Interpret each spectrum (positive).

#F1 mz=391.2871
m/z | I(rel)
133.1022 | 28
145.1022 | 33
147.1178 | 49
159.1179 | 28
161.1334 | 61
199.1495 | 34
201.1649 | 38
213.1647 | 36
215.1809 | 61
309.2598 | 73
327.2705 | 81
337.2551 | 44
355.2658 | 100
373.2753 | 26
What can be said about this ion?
Level 2: 12-Ketolithocholic acid | C24H38O4 | [M+H]+ | O=C1CC2C(CCC3CC(O)CCC32C)C2CCC(C(C)CCC(=O)O)C12C. RT 7.5 min.
Annotated peaks: 133.1022 = C10H13+; 145.1022 = C11H13+; 147.1178 = C11H15+; 159.1179 = C12H15+; 161.1334 = C12H17+; 199.1495 = C15H19+; 201.1649 = C15H21+; 213.1647 = C16H21+; 215.1809 = C16H23+; 309.2598 = C23H33+; 327.2705 = C23H35O+; 337.2551 = C24H33O+; 355.2658 = C24H35O2+; 373.2753 = C24H37O3+

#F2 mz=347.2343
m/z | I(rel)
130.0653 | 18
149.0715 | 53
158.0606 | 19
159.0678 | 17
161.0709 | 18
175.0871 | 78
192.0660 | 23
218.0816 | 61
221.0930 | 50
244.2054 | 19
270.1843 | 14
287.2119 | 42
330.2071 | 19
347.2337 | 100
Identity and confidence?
Ion C20H31N2O3+, likely [M+H]+ of C20H30N2O3; structure open. RT 7.1 min.
Annotated peaks: 130.0653 = C9H8N+; 149.0715 = C8H9N2O+; 158.0606 = C10H8NO+; 161.0709 = C9H9N2O+; 175.0871 = C10H11N2O+; 192.0660 = C10H10NO3+; 218.0816 = C12H12NO3+; 221.0930 = C11H13N2O3+; 244.2054 = C17H26N+; 270.1843 = C18H24NO+; 287.2119 = C18H27N2O+; 330.2071 = C20H28NO3+; 347.2337 = C20H31N2O3+ precursor

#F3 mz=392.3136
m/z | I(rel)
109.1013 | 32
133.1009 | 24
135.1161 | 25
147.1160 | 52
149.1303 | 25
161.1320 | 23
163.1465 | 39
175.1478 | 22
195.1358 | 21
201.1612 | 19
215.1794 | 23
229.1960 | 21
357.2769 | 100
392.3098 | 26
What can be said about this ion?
Composition C24H42NO3+; not identified further. RT 5.8 min.
Annotated peaks: 109.1013 = C8H13+; 133.1009 = C10H13+; 135.1161 = C10H15+; 147.1160 = C11H15+; 161.1320 = C12H17+; 175.1478 = C13H19+; 215.1794 = C16H23+; 229.1960 = C17H25+; 357.2769 = C24H37O2+

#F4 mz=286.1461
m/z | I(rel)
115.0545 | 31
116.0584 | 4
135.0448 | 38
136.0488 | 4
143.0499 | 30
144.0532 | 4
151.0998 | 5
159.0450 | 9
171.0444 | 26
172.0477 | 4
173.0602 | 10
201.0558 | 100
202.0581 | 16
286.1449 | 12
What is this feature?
Putatively Piperine (C17H19NO3, [M+H]+): C1CCCN(C(=O)C=CC=Cc2ccc3c(c2)OCO3)C1. RT 7.6 min.
Annotated peaks: 115.0545 = C9H7+; 135.0448 = C8H7O2+; 143.0499 = C10H7O+; 159.0450 = C10H7O2+; 171.0444 = C11H7O2+; 173.0602 = C11H9O2+; 201.0558 = C12H9O3+; 286.1449 = C17H20NO3+ precursor

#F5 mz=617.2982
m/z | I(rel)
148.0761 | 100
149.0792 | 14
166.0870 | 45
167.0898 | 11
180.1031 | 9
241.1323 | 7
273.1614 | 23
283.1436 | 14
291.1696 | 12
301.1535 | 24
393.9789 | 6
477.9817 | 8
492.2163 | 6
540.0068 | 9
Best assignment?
Ion C34H41N4O7+, likely [M+H]+ of C34H40N4O7; structure open. RT 7.1 min.
Annotated peaks: 148.0761 = C9H10NO+; 166.0870 = C9H12NO2+; 180.1031 = C10H14NO2+; 273.1614 = C16H21N2O2+
Chance of each structure for C34H40N4O7 [M+H]+: CCC1=C(C)C(Cc2[nH]c(C3c4[nH]c(Cc5[nH]c(C=O)c(C)c5CC)c(C)c4C(=O)C3C(=O)O)c(CCC(=O)O)c2C)NC1=O (in silico): 0.17; something else: 0.83

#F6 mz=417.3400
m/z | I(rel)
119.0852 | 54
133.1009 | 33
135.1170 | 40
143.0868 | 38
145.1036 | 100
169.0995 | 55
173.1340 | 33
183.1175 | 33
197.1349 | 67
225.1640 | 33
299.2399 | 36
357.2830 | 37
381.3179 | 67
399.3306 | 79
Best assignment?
Composition C27H45O3+; not identified further. RT 8.2 min.
Annotated peaks: 119.0852 = C9H11+; 133.1009 = C10H13+; 135.1170 = C10H15+; 143.0868 = C11H11+; 145.1036 = C11H13+; 173.1340 = C13H17+; 183.1175 = C14H15+; 197.1349 = C15H17+; 225.1640 = C17H21+; 299.2399 = C21H31O+; 357.2830 = C24H37O2+; 381.3179 = C27H41O+; 399.3306 = C27H43O2+

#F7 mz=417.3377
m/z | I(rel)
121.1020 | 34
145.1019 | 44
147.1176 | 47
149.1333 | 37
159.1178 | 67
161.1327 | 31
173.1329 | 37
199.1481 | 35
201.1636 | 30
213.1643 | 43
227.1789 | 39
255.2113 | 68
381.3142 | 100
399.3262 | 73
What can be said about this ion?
Ion C27H45O3+, likely [M+H-2H2O]+ of C27H48O5; structure open. Likely class: Steroids and steroid derivatives. RT 7.3 min.
Annotated peaks: 121.1020 = C9H13+; 145.1019 = C11H13+; 147.1176 = C11H15+; 149.1333 = C11H17+; 159.1178 = C12H15+; 161.1327 = C12H17+; 173.1329 = C13H17+; 199.1481 = C15H19+; 201.1636 = C15H21+; 213.1643 = C16H21+; 227.1789 = C17H23+; 255.2113 = C19H27+; 381.3142 = C27H41O+; 399.3262 = C27H43O2+
Chance of each structure for C27H48O5 [M+H-2H2O]+: CC(CO)CC(O)CC(C)C1CCC2C3C(O)CC4CC(O)CCC4(C)C3CC(O)C12C: 0.06; Latimerol, CC(CCCC(CO)CO)C1CCC2C3C(O)CC4CC(O)CCC4(C)C3CC(O)C12C: 0.05; 5beta-Bufol, CC(CCCC(C)(O)CO)C1CCC2C3C(O)CC4CC(O)CCC4(C)C3CC(O)C12C: 0.04; something else: 0.85

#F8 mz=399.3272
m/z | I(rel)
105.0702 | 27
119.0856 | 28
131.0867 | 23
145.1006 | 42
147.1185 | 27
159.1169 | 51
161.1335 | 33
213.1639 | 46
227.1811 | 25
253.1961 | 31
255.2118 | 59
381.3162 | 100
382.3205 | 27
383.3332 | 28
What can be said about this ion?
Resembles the [M+H-2H2O]+ spectrum of trihydroxycholestanoic acid (CC(CCCC(C)C1CCC2C3C(O)CC4CC(O)CCC4(C)C3CC(O)C12C)C(=O)O, m/z 415.3207); the precursor differs by -O. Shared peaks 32, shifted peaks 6. Ion formula C27H43O2+. Treat the relationship as a lead only. May be an in-source fragment of F7. RT 7.3 min.
Annotated peaks: 105.0702 = C8H9+; 119.0856 = C9H11+; 131.0867 = C10H11+; 145.1006 = C11H13+; 147.1185 = C11H15+; 159.1169 = C12H15+; 161.1335 = C12H17+; 213.1639 = C16H21+; 227.1811 = C17H23+; 253.1961 = C19H25+; 255.2118 = C19H27+; 381.3162 = C27H41O+

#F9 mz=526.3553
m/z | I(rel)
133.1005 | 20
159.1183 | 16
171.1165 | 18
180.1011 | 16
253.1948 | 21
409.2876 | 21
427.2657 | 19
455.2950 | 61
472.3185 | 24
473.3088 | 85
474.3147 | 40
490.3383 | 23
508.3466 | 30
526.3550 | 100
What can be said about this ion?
Composition C30H49NNaO5+; not identified further. Another ion of the same compound would help confirm this. RT 6.6 min.
Annotated peaks: 159.1183 = C12H15+; 508.3466 = C30H47NNaO4+; 526.3550 = C30H49NNaO5+ precursor

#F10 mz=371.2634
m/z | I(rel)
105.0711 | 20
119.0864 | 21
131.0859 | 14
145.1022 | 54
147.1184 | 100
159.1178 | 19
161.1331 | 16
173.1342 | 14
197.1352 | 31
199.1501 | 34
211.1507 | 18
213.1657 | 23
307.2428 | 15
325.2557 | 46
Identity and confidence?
Composition C24H35O3+; not identified further. RT 8.0 min.
Annotated peaks: 105.0711 = C8H9+; 119.0864 = C9H11+; 131.0859 = C10H11+; 145.1022 = C11H13+; 147.1184 = C11H15+; 159.1178 = C12H15+; 161.1331 = C12H17+; 173.1342 = C13H17+; 197.1352 = C15H17+; 199.1501 = C15H19+; 211.1507 = C16H19+; 213.1657 = C16H21+; 307.2428 = C23H31+; 325.2557 = C23H33O+
Chance of each structure for C24H34O3 [M+H]+: CC(CCC(=O)O)C1CCC2C3C=CC4C=CCCC4(C)C3CC(=O)C12C (in silico): 0.10; 3-Oxo-5beta-chola-8(14),11-dien-24-oic Acid, CC(CCC(=O)O)C1CCC2=C3CCC4CC(=O)CCC4(C)C3C=CC21C: 0.04; something else: 0.86

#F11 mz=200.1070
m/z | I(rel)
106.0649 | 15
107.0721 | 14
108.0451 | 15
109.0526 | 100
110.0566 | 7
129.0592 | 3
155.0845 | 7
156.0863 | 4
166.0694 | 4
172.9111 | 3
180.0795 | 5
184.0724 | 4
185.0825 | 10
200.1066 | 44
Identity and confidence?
Ion C13H14NO+, likely [M+H]+ of C13H13NO; structure open. RT 6.9 min.
Annotated peaks: 106.0649 = C7H8N+; 108.0451 = C6H6NO+; 155.0845 = C12H11+; 200.1066 = C13H14NO+ precursor

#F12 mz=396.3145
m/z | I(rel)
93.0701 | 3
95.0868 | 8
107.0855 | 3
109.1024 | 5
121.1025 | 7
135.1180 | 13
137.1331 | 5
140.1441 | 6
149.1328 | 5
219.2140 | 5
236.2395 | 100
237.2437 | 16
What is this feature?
Composition C23H42NO4+; not identified further. RT 7.9 min.
Annotated peaks: 95.0868 = C7H11+; 109.1024 = C8H13+; 121.1025 = C9H13+; 135.1180 = C10H15+; 137.1331 = C10H17+; 140.1441 = C9H18N+; 149.1328 = C11H17+; 219.2140 = C16H27+; 236.2395 = C16H30N+

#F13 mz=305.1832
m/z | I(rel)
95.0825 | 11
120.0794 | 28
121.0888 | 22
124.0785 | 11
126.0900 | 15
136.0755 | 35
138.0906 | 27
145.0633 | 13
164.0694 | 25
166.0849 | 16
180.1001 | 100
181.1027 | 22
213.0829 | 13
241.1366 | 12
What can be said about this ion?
No annotation. RT 6.0 min.

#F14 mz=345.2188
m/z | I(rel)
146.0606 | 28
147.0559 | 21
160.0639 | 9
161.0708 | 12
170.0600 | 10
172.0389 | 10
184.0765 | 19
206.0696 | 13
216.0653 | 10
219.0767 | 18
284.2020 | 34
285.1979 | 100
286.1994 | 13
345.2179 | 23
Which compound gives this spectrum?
Ion C20H29N2O3+, likely [M+H]+ of C20H28N2O3; structure open. RT 7.3 min.
Annotated peaks: 146.0606 = C9H8NO+; 147.0559 = C8H7N2O+; 161.0708 = C9H9N2O+; 170.0600 = C11H8NO+; 172.0389 = C10H6NO2+; 184.0765 = C12H10NO+; 216.0653 = C12H10NO3+; 219.0767 = C11H11N2O3+; 284.2020 = C19H26NO+; 285.1979 = C18H25N2O+; 345.2179 = C20H29N2O3+ precursor

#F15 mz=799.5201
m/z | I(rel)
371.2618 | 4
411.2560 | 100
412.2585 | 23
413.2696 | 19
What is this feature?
Composition C48H72NaO8+; not identified further. Likely class: Steroids and steroid derivatives. RT 7.9 min.

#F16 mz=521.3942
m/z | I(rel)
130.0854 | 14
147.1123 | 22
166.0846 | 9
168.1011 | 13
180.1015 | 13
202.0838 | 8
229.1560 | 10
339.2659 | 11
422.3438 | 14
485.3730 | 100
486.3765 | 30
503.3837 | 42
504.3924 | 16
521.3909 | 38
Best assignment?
Ion C30H53N2O5+, likely [M+H]+ of C30H52N2O5; structure open. Likely class: Steroids and steroid derivatives. RT 6.5 min.
Annotated peaks: 130.0854 = C6H12NO2+; 147.1123 = C6H15N2O2+; 168.1011 = C9H14NO2+; 180.1015 = C10H14NO2+; 229.1560 = C11H21N2O3+; 339.2659 = C19H35N2O3+; 422.3438 = C29H44NO+; 485.3730 = C30H49N2O3+; 503.3837 = C30H51N2O4+; 521.3909 = C30H53N2O5+ precursor
Chance of each structure for C30H52N2O5 [M+H]+: Lys-CDCA, CC(CCC(=O)NC(CCCCN)C(=O)O)C1CCC2C3C(O)CC4CC(O)CCC4(C)C3CCC12C: 0.11; CC(CCC(=O)NCCCCC(N)C(=O)O)C1CCC2C3C(O)CC4CC(O)CCC4(C)C3CCC12C (in silico): 0.08; Lys-DCA, CC(CCC(=O)NC(CCCCN)C(=O)O)C1CCC2C3CCC4CC(O)CCC4(C)C3CC(O)C12C: 0.05; something else: 0.76

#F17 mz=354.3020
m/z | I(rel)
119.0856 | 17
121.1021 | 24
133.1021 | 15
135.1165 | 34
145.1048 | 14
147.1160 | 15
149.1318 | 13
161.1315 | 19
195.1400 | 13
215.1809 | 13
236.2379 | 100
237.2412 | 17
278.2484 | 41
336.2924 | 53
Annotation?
Composition C21H40NO3+; not identified further. RT 7.4 min.
Annotated peaks: 119.0856 = C9H11+; 121.1021 = C9H13+; 133.1021 = C10H13+; 135.1165 = C10H15+; 147.1160 = C11H15+; 149.1318 = C11H17+; 161.1315 = C12H17+; 195.1400 = C12H19O2+; 236.2379 = C16H30N+; 278.2484 = C18H32NO+; 336.2924 = C21H38NO2+

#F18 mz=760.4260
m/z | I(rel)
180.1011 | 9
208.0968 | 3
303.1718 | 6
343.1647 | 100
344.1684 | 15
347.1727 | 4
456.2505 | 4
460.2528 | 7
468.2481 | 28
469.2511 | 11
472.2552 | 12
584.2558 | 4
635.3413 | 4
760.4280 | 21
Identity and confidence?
No confident match or formula. RT 6.4 min.

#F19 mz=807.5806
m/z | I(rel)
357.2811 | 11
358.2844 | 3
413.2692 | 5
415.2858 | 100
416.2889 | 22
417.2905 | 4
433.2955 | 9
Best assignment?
Composition C48H80NaO8+; not identified further. Likely class: Steroids and steroid derivatives. RT 8.4 min.

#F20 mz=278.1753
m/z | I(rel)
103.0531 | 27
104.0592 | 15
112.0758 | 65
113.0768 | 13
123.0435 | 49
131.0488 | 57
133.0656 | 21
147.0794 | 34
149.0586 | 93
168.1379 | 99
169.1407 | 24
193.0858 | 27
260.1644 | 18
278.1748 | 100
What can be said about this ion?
Ion C16H24NO3+, likely [M+H]+ of C16H23NO3; structure open. RT 5.6 min.
Annotated peaks: 103.0531 = C8H7+; 112.0758 = C6H10NO+; 123.0435 = C7H7O2+; 131.0488 = C9H7O+; 133.0656 = C9H9O+; 147.0794 = C10H11O+; 149.0586 = C9H9O2+; 168.1379 = C10H18NO+; 193.0858 = C11H13O3+; 260.1644 = C16H22NO2+; 278.1748 = C16H24NO3+ precursor
Chance of each structure for C16H23NO3 [M+H]+: O=C(CCCCc1ccc(O)c(O)c1)N1CCCCC1: 0.44; something else: 0.56

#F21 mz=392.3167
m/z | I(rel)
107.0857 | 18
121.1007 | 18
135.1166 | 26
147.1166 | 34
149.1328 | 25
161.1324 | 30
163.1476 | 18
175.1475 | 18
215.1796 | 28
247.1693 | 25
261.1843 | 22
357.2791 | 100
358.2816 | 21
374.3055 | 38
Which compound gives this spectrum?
Composition C24H42NO3+; not identified further. RT 6.5 min.
Annotated peaks: 107.0857 = C8H11+; 121.1007 = C9H13+; 135.1166 = C10H15+; 147.1166 = C11H15+; 149.1328 = C11H17+; 161.1324 = C12H17+; 163.1476 = C12H19+; 175.1475 = C13H19+; 215.1796 = C16H23+; 247.1693 = C16H23O2+; 261.1843 = C17H25O2+; 357.2791 = C24H37O2+; 374.3055 = C24H40NO2+

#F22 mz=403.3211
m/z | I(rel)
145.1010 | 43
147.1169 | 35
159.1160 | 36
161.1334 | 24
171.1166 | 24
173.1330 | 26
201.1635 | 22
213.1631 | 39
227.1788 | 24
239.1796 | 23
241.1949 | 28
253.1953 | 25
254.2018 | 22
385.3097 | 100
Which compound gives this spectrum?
Ion C26H43O3+, likely [M+H-2H2O]+ of C26H46O5; structure open. RT 6.9 min.
Annotated peaks: 145.1010 = C11H13+; 147.1169 = C11H15+; 159.1160 = C12H15+; 161.1334 = C12H17+; 171.1166 = C13H15+; 173.1330 = C13H17+; 201.1635 = C15H21+; 213.1631 = C16H21+; 227.1788 = C17H23+; 241.1949 = C18H25+; 385.3097 = C26H41O2+
Chance of each structure for C26H46O5 [M+H-2H2O]+: CC(CCC(O)CCO)C1CCC2C3C(O)CC4CC(O)CCC4(C)C3CC(O)C12C: 0.12; CC(O)C(O)CCC(C)C1CCC2C3C(O)CC4CC(O)CCC4(C)C3CC(O)C12C: 0.06; CC(CCCC(O)CO)C1CCC2C3C(O)CC4CC(O)CCC4(C)C3CC(O)C12C (in silico): 0.05; something else: 0.77

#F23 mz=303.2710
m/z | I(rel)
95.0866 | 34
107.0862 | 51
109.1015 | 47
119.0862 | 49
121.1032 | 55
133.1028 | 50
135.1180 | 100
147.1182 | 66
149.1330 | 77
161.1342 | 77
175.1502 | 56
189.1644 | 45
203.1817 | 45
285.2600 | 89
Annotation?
Composition C21H35O+; not identified further. RT 8.3 min.
Annotated peaks: 95.0866 = C7H11+; 107.0862 = C8H11+; 109.1015 = C8H13+; 119.0862 = C9H11+; 121.1032 = C9H13+; 133.1028 = C10H13+; 135.1180 = C10H15+; 147.1182 = C11H15+; 149.1330 = C11H17+; 161.1342 = C12H17+; 175.1502 = C13H19+; 189.1644 = C14H21+; 203.1817 = C15H23+; 285.2600 = C21H33+
Chance of each structure: pregnanediol, CC(O)C1CCC2C3CCC4CC(O)CCC4(C)C3CCC12C as [M+H-H2O]+: 0.11; 5alpha-Pregnan-20-one, CC(=O)C1CCC2C3CCC4CCCCC4(C)C3CCC12C as [M+H]+: 0.08; CC12CCCCC1=CCC1C2CCC2(C)C(CCO)CCC12 as [M+H]+: 0.06; 3beta-Hydroxypregn-5-ene, CCC1CCC2C3CC=C4CC(O)CCC4(C)C3CCC12C as [M+H]+: 0.04; something else: 0.71

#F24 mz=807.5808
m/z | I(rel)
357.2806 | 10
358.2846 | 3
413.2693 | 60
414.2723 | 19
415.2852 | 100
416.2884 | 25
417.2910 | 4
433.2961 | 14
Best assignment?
Composition C48H80NaO8+; not identified further. RT 8.4 min.

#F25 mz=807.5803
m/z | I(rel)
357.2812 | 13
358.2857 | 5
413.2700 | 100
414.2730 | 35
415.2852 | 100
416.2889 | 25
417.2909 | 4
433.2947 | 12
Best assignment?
Composition C48H80NaO8+; not identified further. Likely class: Steroids and steroid derivatives. RT 8.4 min.

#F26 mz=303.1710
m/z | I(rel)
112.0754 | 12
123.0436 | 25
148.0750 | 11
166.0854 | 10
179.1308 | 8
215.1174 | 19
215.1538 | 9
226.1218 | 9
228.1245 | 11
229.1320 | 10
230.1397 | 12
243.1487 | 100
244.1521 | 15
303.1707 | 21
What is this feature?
Tentative composition C17H23N2O3+. RT 6.4 min.
Annotated peaks: 112.0754 = C6H10NO+; 123.0436 = C7H7O2+; 148.0750 = C9H10NO+; 166.0854 = C9H12NO2+; 215.1174 = C13H15N2O+; 215.1538 = C14H19N2+; 226.1218 = C15H16NO+; 229.1320 = C14H17N2O+; 243.1487 = C15H19N2O+; 303.1707 = C17H23N2O3+ precursor

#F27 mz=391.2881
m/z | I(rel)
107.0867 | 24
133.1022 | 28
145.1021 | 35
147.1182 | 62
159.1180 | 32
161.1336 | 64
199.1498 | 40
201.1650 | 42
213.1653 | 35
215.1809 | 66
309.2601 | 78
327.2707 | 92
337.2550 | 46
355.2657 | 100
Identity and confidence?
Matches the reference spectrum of 12-Ketolithocholic acid. Formula C24H38O4, ion [M+H]+, structure CC(CCC(=O)O)C1CCC2C3CCC4CC(O)CCC4(C)C3CC(=O)C12C. RT 7.5 min.
Annotated peaks: 107.0867 = C8H11+; 133.1022 = C10H13+; 145.1021 = C11H13+; 147.1182 = C11H15+; 159.1180 = C12H15+; 161.1336 = C12H17+; 199.1498 = C15H19+; 201.1650 = C15H21+; 213.1653 = C16H21+; 215.1809 = C16H23+; 309.2601 = C23H33+; 327.2707 = C23H35O+; 337.2550 = C24H33O+; 355.2657 = C24H35O2+

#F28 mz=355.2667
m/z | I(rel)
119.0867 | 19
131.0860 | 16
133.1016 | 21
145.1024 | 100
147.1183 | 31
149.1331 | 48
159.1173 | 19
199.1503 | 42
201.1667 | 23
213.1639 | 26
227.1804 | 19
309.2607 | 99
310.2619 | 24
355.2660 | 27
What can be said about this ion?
Composition C24H35O2+; not identified further. RT 7.8 min.
Annotated peaks: 119.0867 = C9H11+; 131.0860 = C10H11+; 133.1016 = C10H13+; 145.1024 = C11H13+; 147.1183 = C11H15+; 149.1331 = C11H17+; 159.1173 = C12H15+; 199.1503 = C15H19+; 201.1667 = C15H21+; 213.1639 = C16H21+; 227.1804 = C17H23+; 309.2607 = C23H33+; 355.2660 = C24H35O2+ precursor

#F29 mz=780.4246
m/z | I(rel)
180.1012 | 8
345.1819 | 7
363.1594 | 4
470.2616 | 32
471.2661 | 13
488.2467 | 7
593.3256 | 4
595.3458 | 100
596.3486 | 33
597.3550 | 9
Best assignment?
Unassigned. RT 6.3 min.

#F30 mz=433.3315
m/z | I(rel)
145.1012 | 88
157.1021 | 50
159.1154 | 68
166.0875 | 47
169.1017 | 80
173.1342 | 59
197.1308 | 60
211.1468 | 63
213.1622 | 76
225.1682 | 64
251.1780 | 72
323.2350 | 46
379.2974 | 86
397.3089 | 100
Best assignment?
Composition C27H45O4+; not identified further. RT 6.7 min.
Annotated peaks: 145.1012 = C11H13+; 157.1021 = C12H13+; 169.1017 = C13H13+; 173.1342 = C13H17+; 211.1468 = C16H19+; 213.1622 = C16H21+; 379.2974 = C27H39O+; 397.3089 = C27H41O2+

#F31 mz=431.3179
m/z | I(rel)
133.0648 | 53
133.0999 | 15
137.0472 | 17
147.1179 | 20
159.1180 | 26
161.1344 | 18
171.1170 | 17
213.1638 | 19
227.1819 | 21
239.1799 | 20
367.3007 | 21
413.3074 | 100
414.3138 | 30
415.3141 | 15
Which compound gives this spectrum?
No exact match. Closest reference: trihydroxycholestanoic acid, CC(CCCC(C)C1CCC2C3C(O)CC4CC(O)CCC4(C)C3CC(O)C12C)C(=O)O ([M+H-2H2O]+ 415.3207), shifted by +15.9949 (+O). (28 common, 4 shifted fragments) That gives C27H43O4+. The link is tentative. RT 7.6 min.
Annotated peaks: 133.0999 = C10H13+; 147.1179 = C11H15+; 159.1180 = C12H15+; 161.1344 = C12H17+; 171.1170 = C13H15+; 213.1638 = C16H21+; 227.1819 = C17H23+; 239.1799 = C18H23+; 413.3074 = C27H41O3+

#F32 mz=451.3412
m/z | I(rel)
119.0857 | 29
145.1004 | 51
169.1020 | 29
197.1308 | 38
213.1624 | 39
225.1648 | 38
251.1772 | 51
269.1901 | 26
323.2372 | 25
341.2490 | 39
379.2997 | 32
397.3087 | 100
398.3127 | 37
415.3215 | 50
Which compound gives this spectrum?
Composition C27H47O5+; not identified further. Likely class: Steroids and steroid derivatives. RT 6.8 min.
Annotated peaks: 119.0857 = C9H11+; 145.1004 = C11H13+; 169.1020 = C13H13+; 213.1624 = C16H21+; 225.1648 = C17H21+; 379.2997 = C27H39O+; 397.3087 = C27H41O2+; 415.3215 = C27H43O3+

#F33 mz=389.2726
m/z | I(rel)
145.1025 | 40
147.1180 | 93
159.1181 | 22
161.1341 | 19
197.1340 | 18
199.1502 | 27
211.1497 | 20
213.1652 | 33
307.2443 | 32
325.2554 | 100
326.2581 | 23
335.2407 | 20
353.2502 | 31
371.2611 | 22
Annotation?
Composition C24H37O4+; not identified further. Likely class: Steroids and steroid derivatives. RT 8.0 min.
Annotated peaks: 145.1025 = C11H13+; 147.1180 = C11H15+; 159.1181 = C12H15+; 161.1341 = C12H17+; 197.1340 = C15H17+; 199.1502 = C15H19+; 211.1497 = C16H19+; 213.1652 = C16H21+; 307.2443 = C23H31+; 325.2554 = C23H33O+; 335.2407 = C24H31O+; 353.2502 = C24H33O2+; 371.2611 = C24H35O3+

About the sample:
The study covers: Homo sapiens, Rattus norvegicus
Instrument: maXis
Preparation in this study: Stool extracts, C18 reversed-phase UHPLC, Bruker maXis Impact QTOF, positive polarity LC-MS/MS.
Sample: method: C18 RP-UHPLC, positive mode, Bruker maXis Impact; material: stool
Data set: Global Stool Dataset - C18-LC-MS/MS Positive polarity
Keywords: Stool
Repository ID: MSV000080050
